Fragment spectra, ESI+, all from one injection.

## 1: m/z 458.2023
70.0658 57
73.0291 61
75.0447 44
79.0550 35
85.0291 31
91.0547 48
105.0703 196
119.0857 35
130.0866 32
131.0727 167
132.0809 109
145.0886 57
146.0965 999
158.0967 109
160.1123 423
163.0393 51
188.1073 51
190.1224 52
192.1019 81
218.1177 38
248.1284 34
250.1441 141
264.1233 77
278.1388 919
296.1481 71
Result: Likely formula C21H31NO10 ([M+H]+, ion C21H32NO10+). CE 27.5.
Fragment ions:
- 278.1388 C15H20NO4+ (C6H12O6 lost)
- 264.1233 C14H18NO4+ (C7H14O6 lost)
- 250.1441 C14H20NO3+
- 192.1019 C11H14NO2+
- 190.1224 C12H16NO+
- 188.1073 C12H14NO+
- 163.0393 C9H7O3+
- 160.1123 C11H14N+
- 158.0967 C11H12N+
- 146.0965 C10H12N+
- 132.0809 C9H10N+
- 131.0727 C9H9N+•
- 105.0703 C8H9+
- 91.0547 C7H7+
- 75.0447 C3H7O2+
- 73.0291 C3H5O2+
- 70.0658 C4H8N+

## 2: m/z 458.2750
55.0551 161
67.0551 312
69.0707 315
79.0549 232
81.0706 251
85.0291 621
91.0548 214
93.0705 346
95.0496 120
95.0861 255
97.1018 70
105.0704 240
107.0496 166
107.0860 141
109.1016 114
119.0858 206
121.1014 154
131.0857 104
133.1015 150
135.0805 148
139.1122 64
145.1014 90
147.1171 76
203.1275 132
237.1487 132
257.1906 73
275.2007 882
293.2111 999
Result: Ion formula C23H40NO8+; adduct and structure open. CE 27.5.
Fragment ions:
- 293.2111 C18H29O3+ (C5H11NO5 lost)
- 275.2007 C18H27O2+ (C5H13NO6 lost)
- 237.1487 C14H21O3+
- 203.1275 C10H19O4+
- 147.1171 C11H15+
- 145.1014 C11H13+
- 139.1122 C9H15O+
- 135.0805 C9H11O+
- 133.1015 C10H13+
- 131.0857 C10H11+
- 121.1014 C9H13+
- 119.0858 C9H11+
- 109.1016 C8H13+
- 107.0860 C8H11+
- 107.0496 C7H7O+
- 105.0704 C8H9+
- 97.1018 C7H13+
- 95.0861 C7H11+
- 95.0496 C6H7O+
- 93.0705 C7H9+
- 91.0548 C7H7+
- 85.0291 C4H5O2+
- 81.0706 C6H9+
- 79.0549 C6H7+
- 69.0707 C5H9+
- 67.0551 C5H7+
- 55.0551 C4H7+

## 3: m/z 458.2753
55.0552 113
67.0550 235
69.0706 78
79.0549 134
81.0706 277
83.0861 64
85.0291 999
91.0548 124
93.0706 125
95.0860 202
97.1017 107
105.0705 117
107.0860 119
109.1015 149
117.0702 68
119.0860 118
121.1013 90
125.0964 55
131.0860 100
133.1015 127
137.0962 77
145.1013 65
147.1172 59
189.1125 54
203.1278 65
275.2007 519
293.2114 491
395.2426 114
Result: Ion formula C23H40NO8+; adduct and structure open. CE 27.5.
Fragment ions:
- 395.2426 C22H35O6+ (CH5NO2 lost)
- 293.2114 C18H29O3+ (C5H11NO5 lost)
- 275.2007 C18H27O2+ (C5H13NO6 lost)
- 203.1278 C10H19O4+
- 189.1125 C9H17O4+
- 147.1172 C11H15+
- 145.1013 C11H13+
- 137.0962 C9H13O+
- 133.1015 C10H13+
- 131.0860 C10H11+
- 125.0964 C8H13O+
- 121.1013 C9H13+
- 119.0860 C9H11+
- 117.0702 C9H9+
- 109.1015 C8H13+
- 107.0860 C8H11+
- 105.0705 C8H9+
- 97.1017 C7H13+
- 95.0860 C7H11+
- 93.0706 C7H9+
- 91.0548 C7H7+
- 85.0291 C4H5O2+
- 83.0861 C6H11+
- 81.0706 C6H9+
- 79.0549 C6H7+
- 69.0706 C5H9+
- 67.0550 C5H7+
- 55.0552 C4H7+

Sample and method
Study organism: Coffea arabica
Instrument: Q Exactive
Study: Reference metabolome of Coffea arabica, several tissues, redundant spectra removed
